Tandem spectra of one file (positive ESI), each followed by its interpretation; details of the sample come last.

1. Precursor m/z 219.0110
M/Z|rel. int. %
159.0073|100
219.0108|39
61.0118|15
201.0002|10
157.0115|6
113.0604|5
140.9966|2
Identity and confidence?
Formula only (level 4): C11H6O3S, [M+H]+. RT 1.0 min.

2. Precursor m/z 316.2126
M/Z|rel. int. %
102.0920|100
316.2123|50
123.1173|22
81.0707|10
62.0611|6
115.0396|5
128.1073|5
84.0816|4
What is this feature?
C16H30NO5+; most likely C16H29NO5 as [M+H]+. No structure assigned. Class: Fatty Acyls. RT 1.0 min.
Fragment ions: 316.2123 precursor | 128.1073 C7H14NO+ | 123.1173 C9H15+ | 115.0396 C5H7O3+ | 102.0920 C5H12NO+ | 84.0816 C5H10N+ | 81.0707 C6H9+ | 62.0611 C2H8NO+
Possible structures for C16H29NO5 [M+H]+ (probability): COC(=O)CCC(=O)OCCN1C(C)(C)CC(O)CC1(C)C: 0.11 | CC1(C)CC(OC(=O)CCCC(=O)O)CC(C)(C)N1CCO (in silico): 0.03 | COC(=O)CCC(=O)OC1CC(C)(C)N(CCO)C(C)(C)C1 (in silico): 0.03 | other: 0.83

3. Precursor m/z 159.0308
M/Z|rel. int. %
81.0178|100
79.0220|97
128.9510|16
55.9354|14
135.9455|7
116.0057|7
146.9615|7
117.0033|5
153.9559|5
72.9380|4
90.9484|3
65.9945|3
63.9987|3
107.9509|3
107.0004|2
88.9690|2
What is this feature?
Unassigned. RT 1.2 min.

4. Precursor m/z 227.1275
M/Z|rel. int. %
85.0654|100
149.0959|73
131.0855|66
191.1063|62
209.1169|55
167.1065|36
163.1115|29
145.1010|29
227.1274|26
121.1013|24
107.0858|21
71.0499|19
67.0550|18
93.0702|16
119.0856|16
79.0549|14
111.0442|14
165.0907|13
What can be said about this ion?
Formula C12H18O4, ion [M+H]+. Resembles 12-hydroxyjasmonic acid (OC(=O)CC1CCC(=O)C1CC=CCCO) but not peak for peak; possibly an isomer. Class: Fatty Acyls. RT 1.3 min.
Fragment ions: 227.1274 precursor | 209.1169 C12H17O3+ | 191.1063 C12H15O2+ | 167.1065 C10H15O2+ | 165.0907 C10H13O2+ | 163.1115 C11H15O+ | 149.0959 C10H13O+ | 145.1010 C11H13+ | 131.0855 C10H11+ | 119.0856 C9H11+ | 111.0442 C6H7O2+ | 93.0702 C7H9+ | 85.0654 C5H9O+ | 79.0549 C6H7+ | 71.0499 C4H7O+ | 67.0550 C5H7+

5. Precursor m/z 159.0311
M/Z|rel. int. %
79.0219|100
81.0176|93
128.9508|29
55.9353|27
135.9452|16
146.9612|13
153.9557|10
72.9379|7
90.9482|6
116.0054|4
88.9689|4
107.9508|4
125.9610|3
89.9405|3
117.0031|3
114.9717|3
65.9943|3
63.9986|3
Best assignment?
Unassigned. RT 1.3 min.

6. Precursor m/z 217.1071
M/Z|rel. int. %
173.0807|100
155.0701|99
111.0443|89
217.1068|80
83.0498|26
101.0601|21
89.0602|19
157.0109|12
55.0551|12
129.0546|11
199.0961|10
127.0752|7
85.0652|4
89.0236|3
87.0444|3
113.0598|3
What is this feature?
Ion formula C10H17O5+; adduct and structure open. RT 1.5 min.
Fragment ions: 217.1068 precursor | 199.0961 C10H15O4+ | 173.0807 C8H13O4+ | 155.0701 C8H11O3+ | 129.0546 C6H9O3+ | 127.0752 C7H11O2+ | 111.0443 C6H7O2+ | 101.0601 C5H9O2+ | 89.0602 C4H9O2+ | 83.0498 C5H7O+ | 55.0551 C4H7+

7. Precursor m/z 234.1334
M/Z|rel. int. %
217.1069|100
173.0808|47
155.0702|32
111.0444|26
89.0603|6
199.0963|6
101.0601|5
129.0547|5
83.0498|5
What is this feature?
Ion formula C10H20NO5+; adduct and structure open. RT 1.5 min.
Fragment ions: 217.1069 C10H17O5+ | 199.0963 C10H15O4+ | 173.0808 C8H13O4+ | 155.0702 C8H11O3+ | 129.0547 C6H9O3+ | 111.0444 C6H7O2+ | 101.0601 C5H9O2+ | 89.0603 C4H9O2+ | 83.0498 C5H7O+

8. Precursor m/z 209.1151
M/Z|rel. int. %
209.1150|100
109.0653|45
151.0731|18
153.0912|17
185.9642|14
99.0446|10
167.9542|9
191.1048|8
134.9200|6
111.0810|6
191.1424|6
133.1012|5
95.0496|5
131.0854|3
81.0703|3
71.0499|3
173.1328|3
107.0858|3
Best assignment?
C10H18NaO3+; most likely C10H18O3 as [M+Na]+. No structure assigned. RT 1.5 min.
Fragment ions: 209.1150 precursor | 191.1048 C10H16NaO2+ | 153.0912 C9H13O2+ | 151.0731 C7H12NaO2+ | 133.1012 C10H13+ | 131.0854 C10H11+ | 111.0810 C7H11O+ | 109.0653 C7H9O+ | 107.0858 C8H11+ | 99.0446 C5H7O2+ | 95.0496 C6H7O+ | 81.0703 C6H9+ | 71.0499 C4H7O+

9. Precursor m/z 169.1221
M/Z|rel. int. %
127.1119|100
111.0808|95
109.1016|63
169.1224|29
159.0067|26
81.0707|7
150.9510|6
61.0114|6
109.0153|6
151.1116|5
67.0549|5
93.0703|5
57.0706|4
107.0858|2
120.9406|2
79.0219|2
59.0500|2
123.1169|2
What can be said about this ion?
Ion formula C10H17O2+; adduct and structure open. RT 1.6 min.
Fragment ions: 169.1224 precursor | 151.1116 C10H15O+ | 127.1119 C8H15O+ | 111.0808 C7H11O+ | 109.1016 C8H13+ | 93.0703 C7H9+ | 81.0707 C6H9+ | 67.0549 C5H7+ | 57.0706 C4H9+

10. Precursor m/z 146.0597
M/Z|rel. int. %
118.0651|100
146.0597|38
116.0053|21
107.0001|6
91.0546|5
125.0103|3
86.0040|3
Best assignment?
Ion formula C9H8NO+; adduct and structure open. RT 1.6 min.
Fragment ions: 146.0597 precursor | 118.0651 C8H8N+ | 91.0546 C7H7+

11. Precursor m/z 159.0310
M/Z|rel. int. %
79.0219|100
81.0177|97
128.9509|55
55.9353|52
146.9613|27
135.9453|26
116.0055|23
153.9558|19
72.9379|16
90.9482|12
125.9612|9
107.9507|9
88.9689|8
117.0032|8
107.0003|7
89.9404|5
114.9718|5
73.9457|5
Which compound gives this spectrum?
No confident match or formula. RT 1.6 min.

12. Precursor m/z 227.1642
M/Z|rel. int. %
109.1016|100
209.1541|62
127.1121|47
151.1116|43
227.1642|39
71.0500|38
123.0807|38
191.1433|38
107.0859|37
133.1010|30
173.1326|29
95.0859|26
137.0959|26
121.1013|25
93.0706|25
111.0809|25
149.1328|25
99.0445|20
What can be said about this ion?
C13H23O3+; most likely C13H22O3 as [M+H]+. No structure assigned. RT 1.7 min.
Fragment ions: 227.1642 precursor | 209.1541 C13H21O2+ | 191.1433 C13H19O+ | 173.1326 C13H17+ | 151.1116 C10H15O+ | 149.1328 C11H17+ | 137.0959 C9H13O+ | 133.1010 C10H13+ | 127.1121 C8H15O+ | 123.0807 C8H11O+ | 121.1013 C9H13+ | 111.0809 C7H11O+ | 109.1016 C8H13+ | 107.0859 C8H11+ | 99.0445 C5H7O2+ | 95.0859 C7H11+ | 93.0706 C7H9+ | 71.0500 C4H7O+
Possible structures for C13H22O3 [M+H]+ (probability): 6,6-dimethyl-2,5,10-undecanetrione, CC(=O)CCCC(C)(C)C(=O)CCC(C)=O: 0.19 | other: 0.81

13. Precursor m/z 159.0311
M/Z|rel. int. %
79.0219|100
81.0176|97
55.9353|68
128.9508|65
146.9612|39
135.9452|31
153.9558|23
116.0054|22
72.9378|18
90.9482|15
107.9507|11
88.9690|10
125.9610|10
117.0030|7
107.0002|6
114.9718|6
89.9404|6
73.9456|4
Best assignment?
Not annotated. RT 1.7 min.

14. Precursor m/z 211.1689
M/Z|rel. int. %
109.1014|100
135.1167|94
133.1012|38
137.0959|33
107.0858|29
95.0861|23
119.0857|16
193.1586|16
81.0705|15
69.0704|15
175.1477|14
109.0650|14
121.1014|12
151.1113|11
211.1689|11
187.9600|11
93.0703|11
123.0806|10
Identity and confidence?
Ion formula C13H23O2+; adduct and structure open. RT 1.8 min.
Fragment ions: 211.1689 precursor | 193.1586 C13H21O+ | 151.1113 C10H15O+ | 137.0959 C9H13O+ | 135.1167 C10H15+ | 133.1012 C10H13+ | 123.0806 C8H11O+ | 121.1014 C9H13+ | 109.1014 C8H13+ | 109.0650 C7H9O+ | 107.0858 C8H11+ | 95.0861 C7H11+ | 93.0703 C7H9+ | 81.0705 C6H9+ | 69.0704 C5H9+

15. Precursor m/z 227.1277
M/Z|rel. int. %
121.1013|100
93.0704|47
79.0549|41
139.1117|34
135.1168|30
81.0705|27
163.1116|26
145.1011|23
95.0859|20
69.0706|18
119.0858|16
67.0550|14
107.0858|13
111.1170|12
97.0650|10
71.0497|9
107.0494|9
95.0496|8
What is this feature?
Ion formula C12H19O4+; adduct and structure open. RT 1.8 min.
Fragment ions: 163.1116 C11H15O+ | 145.1011 C11H13+ | 139.1117 C9H15O+ | 135.1168 C10H15+ | 121.1013 C9H13+ | 119.0858 C9H11+ | 111.1170 C8H15+ | 107.0858 C8H11+ | 107.0494 C7H7O+ | 97.0650 C6H9O+ | 95.0859 C7H11+ | 95.0496 C6H7O+ | 93.0704 C7H9+ | 81.0705 C6H9+ | 79.0549 C6H7+ | 71.0497 C4H7O+ | 69.0706 C5H9+ | 67.0550 C5H7+

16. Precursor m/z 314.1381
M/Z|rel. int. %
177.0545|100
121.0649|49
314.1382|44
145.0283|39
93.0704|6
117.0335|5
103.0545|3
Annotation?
[M+H]+, C18H19NO4, c1cc(O)c(OC)cc1C=CC(=O)NCCc1ccc(O)cc1, feruloyltyramine [level 2]. Compound class: Benzenoids > Phenols. RT 2.0 min.
Fragment ions: 314.1382 precursor | 177.0545 C10H9O3+ feruloyl acylium | 145.0283 C9H5O2+ | 121.0649 C8H9O+ (*CCc1ccc(O)cc1) | 117.0335 C8H5O+ | 103.0545 C8H7+ | 93.0704 C7H9+

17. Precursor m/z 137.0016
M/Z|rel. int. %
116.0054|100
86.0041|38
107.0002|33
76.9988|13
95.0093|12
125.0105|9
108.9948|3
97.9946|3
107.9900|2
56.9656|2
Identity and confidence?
No annotation. RT 2.1 min.

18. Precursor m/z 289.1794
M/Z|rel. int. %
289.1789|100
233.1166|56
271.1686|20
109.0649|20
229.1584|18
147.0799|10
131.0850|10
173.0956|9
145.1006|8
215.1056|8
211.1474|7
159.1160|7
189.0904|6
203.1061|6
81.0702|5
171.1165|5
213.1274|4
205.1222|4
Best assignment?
Ion formula C18H25O3+; adduct and structure open. RT 2.2 min.
Fragment ions: 289.1789 precursor | 271.1686 C18H23O2+ | 233.1166 C14H17O3+ | 229.1584 C16H21O+ | 213.1274 C15H17O+ | 205.1222 C13H17O2+ | 171.1165 C13H15+ | 131.0850 C10H11+ | 109.0649 C7H9O+ | 81.0702 C6H9+

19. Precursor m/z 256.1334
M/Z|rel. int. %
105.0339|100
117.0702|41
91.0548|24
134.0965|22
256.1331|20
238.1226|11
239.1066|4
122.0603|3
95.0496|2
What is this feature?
C16H18NO2+; most likely C16H17NO2 as [M+H]+. No structure assigned. Class: Benzene and substituted derivatives. RT 2.4 min.
Fragment ions: 256.1331 precursor | 239.1066 C16H15O2+ | 238.1226 C16H16NO+ | 134.0965 C9H12N+ | 117.0702 C9H9+ | 105.0339 C7H5O+ | 91.0548 C7H7+
Possible structures for C16H17NO2 [M+H]+ (probability): N-Benzoyl-L-phenylalaninol, O=C(NC(CO)Cc1ccccc1)c1ccccc1: 0.34 | other: 0.66

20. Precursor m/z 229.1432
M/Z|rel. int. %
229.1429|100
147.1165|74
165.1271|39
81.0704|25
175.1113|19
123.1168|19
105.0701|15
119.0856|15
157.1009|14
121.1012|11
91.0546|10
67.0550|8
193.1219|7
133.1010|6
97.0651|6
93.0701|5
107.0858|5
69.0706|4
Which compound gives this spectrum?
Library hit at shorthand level: FA 12:2;O2 | C12H20O4 | [M+H]+. Only the carbons, unsaturation and extra oxygens of the chain are known. Compound class: fatty acid. RT 2.4 min.
Fragment ions: 229.1429 precursor | 193.1219 C12H17O2+ | 175.1113 C12H15O+ | 165.1271 C11H17O+ | 157.1009 C12H13+ | 147.1165 C11H15+ | 133.1010 C10H13+ | 123.1168 C9H15+ | 121.1012 C9H13+ | 119.0856 C9H11+ | 107.0858 C8H11+ | 105.0701 C8H9+ | 97.0651 C6H9O+ | 93.0701 C7H9+ | 91.0546 C7H7+ | 81.0704 C6H9+ | 69.0706 C5H9+ | 67.0550 C5H7+

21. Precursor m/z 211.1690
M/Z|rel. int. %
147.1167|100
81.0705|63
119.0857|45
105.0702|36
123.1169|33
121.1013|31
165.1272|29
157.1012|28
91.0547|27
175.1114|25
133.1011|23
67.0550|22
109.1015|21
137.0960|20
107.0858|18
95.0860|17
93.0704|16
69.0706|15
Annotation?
C13H23O2+; most likely C13H22O2 as [M+H]+. No structure assigned. RT 2.4 min.
Fragment ions: 165.1272 C11H17O+ | 147.1167 C11H15+ | 137.0960 C9H13O+ | 133.1011 C10H13+ | 123.1169 C9H15+ | 121.1013 C9H13+ | 109.1015 C8H13+ | 107.0858 C8H11+ | 105.0702 C8H9+ | 95.0860 C7H11+ | 93.0704 C7H9+ | 91.0547 C7H7+ | 81.0705 C6H9+ | 69.0706 C5H9+ | 67.0550 C5H7+

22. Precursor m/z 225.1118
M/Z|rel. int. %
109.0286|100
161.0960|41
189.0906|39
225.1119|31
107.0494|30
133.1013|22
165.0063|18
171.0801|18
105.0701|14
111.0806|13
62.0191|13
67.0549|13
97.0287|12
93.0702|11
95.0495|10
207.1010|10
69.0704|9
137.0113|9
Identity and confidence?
C12H17O4+; most likely C12H16O4 as [M+H]+. No structure assigned. RT 2.5 min.
Fragment ions: 225.1119 precursor | 189.0906 C12H13O2+ | 171.0801 C12H11O+ | 161.0960 C11H13O+ | 133.1013 C10H13+ | 111.0806 C7H11O+ | 109.0286 C6H5O2+ | 107.0494 C7H7O+ | 105.0701 C8H9+ | 97.0287 C5H5O2+ | 95.0495 C6H7O+ | 93.0702 C7H9+ | 69.0704 C5H9+ | 67.0549 C5H7+
Possible structures for C12H16O4 [M+H]+ (probability): 7-(2,5-dioxocyclopent-3-en-1-yl)heptanoic acid, O=C(O)CCCCCCC1C(=O)C=CC1=O: 0.20 | other: 0.80

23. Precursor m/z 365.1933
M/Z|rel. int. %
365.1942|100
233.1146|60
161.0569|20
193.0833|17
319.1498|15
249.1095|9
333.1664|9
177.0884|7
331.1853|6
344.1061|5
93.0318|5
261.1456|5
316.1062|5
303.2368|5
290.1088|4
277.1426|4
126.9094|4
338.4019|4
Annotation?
C18H30NaO6+; most likely C18H30O6 as [M+Na]+. No structure assigned. RT 2.5 min.
Fragment ions: 365.1942 precursor | 333.1664 C17H26NaO5+ | 277.1426 C14H22NaO4+ | 261.1456 C14H22NaO3+ | 249.1095 C12H18NaO4+ | 233.1146 C12H18NaO3+ | 193.0833 C9H14NaO3+ | 177.0884 C9H14NaO2+ | 93.0318 C4H6NaO+
Possible structures for C18H30O6 [M+Na]+ (probability): CCC1OC1C=CCCCC1(OC)CCC(C(C)C(=O)OC)OO1 (in silico): 0.07 | other: 0.93

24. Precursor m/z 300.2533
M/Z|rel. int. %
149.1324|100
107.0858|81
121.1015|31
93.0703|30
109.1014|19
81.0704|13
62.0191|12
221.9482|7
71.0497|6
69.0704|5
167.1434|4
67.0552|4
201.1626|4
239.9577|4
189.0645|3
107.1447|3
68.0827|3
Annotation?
C17H34NO3+; most likely C17H30O3 as [M+NH4]+. No structure assigned. RT 2.6 min.
Fragment ions: 167.1434 C11H19O+ | 149.1324 C11H17+ | 121.1015 C9H13+ | 109.1014 C8H13+ | 107.0858 C8H11+ | 93.0703 C7H9+ | 81.0704 C6H9+ | 71.0497 C4H7O+ | 69.0704 C5H9+

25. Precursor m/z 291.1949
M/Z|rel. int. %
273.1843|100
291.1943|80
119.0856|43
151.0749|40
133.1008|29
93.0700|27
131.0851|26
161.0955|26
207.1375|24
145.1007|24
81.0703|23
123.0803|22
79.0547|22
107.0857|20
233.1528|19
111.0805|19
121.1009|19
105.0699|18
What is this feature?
Level 3: related to the [M+H]+ ion of 8-[3-oxo-2-[(E)-pent-2-enyl]cyclopenten-1-yl]octanoic acid, CCC=CCC1=C(CCCCCCCC(=O)O)CCC1=O, with -H2 (-2.0157 Da). Formula C18H26O3, [M+H]+. Reads as two fewer hydrogens (one more ring or double bond). The link is tentative. RT 2.8 min.
Fragment ions: 291.1943 precursor | 273.1843 C18H25O2+ | 133.1008 C10H13+ | 131.0851 C10H11+ | 123.0803 C8H11O+ | 121.1009 C9H13+ | 119.0856 C9H11+ | 107.0857 C8H11+ | 105.0699 C8H9+ | 93.0700 C7H9+ | 81.0703 C6H9+ | 79.0547 C6H7+

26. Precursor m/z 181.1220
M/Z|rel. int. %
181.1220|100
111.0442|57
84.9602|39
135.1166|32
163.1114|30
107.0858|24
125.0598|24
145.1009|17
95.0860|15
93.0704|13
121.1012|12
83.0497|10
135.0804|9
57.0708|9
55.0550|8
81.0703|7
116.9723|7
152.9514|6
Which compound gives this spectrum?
Ion formula C11H17O2+; adduct and structure open. RT 3.0 min.
Fragment ions: 181.1220 precursor | 163.1114 C11H15O+ | 145.1009 C11H13+ | 135.1166 C10H15+ | 135.0804 C9H11O+ | 125.0598 C7H9O2+ | 121.1012 C9H13+ | 111.0442 C6H7O2+ | 107.0858 C8H11+ | 95.0860 C7H11+ | 93.0704 C7H9+ | 83.0497 C5H7O+ | 81.0703 C6H9+ | 57.0708 C4H9+ | 55.0550 C4H7+

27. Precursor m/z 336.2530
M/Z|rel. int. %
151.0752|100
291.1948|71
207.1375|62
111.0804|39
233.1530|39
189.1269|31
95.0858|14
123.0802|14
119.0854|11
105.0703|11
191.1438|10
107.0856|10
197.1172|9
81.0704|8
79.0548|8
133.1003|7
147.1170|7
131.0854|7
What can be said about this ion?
Ion formula C20H34NO3+; adduct and structure open. RT 3.1 min.
Fragment ions: 291.1948 C18H27O3+ | 233.1530 C15H21O2+ | 207.1375 C13H19O2+ | 197.1172 C11H17O3+ | 191.1438 C13H19O+ | 189.1269 C13H17O+ | 151.0752 C9H11O2+ | 147.1170 C11H15+ | 131.0854 C10H11+ | 123.0802 C8H11O+ | 119.0854 C9H11+ | 111.0804 C7H11O+ | 107.0856 C8H11+ | 105.0703 C8H9+ | 95.0858 C7H11+ | 81.0704 C6H9+ | 79.0548 C6H7+

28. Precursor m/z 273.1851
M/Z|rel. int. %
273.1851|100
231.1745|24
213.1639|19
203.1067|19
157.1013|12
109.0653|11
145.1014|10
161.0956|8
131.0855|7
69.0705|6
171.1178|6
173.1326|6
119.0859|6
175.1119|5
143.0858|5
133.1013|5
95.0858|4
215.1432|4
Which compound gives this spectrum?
Ion formula C18H25O2+; adduct and structure open. RT 3.1 min.
Fragment ions: 273.1851 precursor | 231.1745 C16H23O+ | 215.1432 C15H19O+ | 213.1639 C16H21+ | 203.1067 C13H15O2+ | 175.1119 C12H15O+ | 173.1326 C13H17+ | 171.1178 C13H15+ | 157.1013 C12H13+ | 145.1014 C11H13+ | 143.0858 C11H11+ | 133.1013 C10H13+ | 131.0855 C10H11+ | 119.0859 C9H11+ | 109.0653 C7H9O+ | 95.0858 C7H11+ | 69.0705 C5H9+

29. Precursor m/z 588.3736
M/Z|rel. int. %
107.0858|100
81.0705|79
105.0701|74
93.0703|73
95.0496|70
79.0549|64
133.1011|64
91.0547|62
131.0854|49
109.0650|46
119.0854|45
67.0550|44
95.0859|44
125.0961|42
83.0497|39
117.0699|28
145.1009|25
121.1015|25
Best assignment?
C30H54NO10+; most likely C30H50O10 as [M+NH4]+. No structure assigned. RT 3.1 min.
Fragment ions: 145.1009 C11H13+ | 133.1011 C10H13+ | 131.0854 C10H11+ | 125.0961 C8H13O+ | 121.1015 C9H13+ | 119.0854 C9H11+ | 117.0699 C9H9+ | 109.0650 C7H9O+ | 107.0858 C8H11+ | 105.0701 C8H9+ | 95.0859 C7H11+ | 95.0496 C6H7O+ | 93.0703 C7H9+ | 91.0547 C7H7+ | 83.0497 C5H7O+ | 81.0705 C6H9+ | 79.0549 C6H7+ | 67.0550 C5H7+

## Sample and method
Source: Berberis julianae
MS platform: Q Exactive
Run details: material: leaves; extract: ethyl acetate (100%); method: Q Exactive, reverse phase C18, ESI positive
Dataset: sdiv ecometabolomics toydataset
Repository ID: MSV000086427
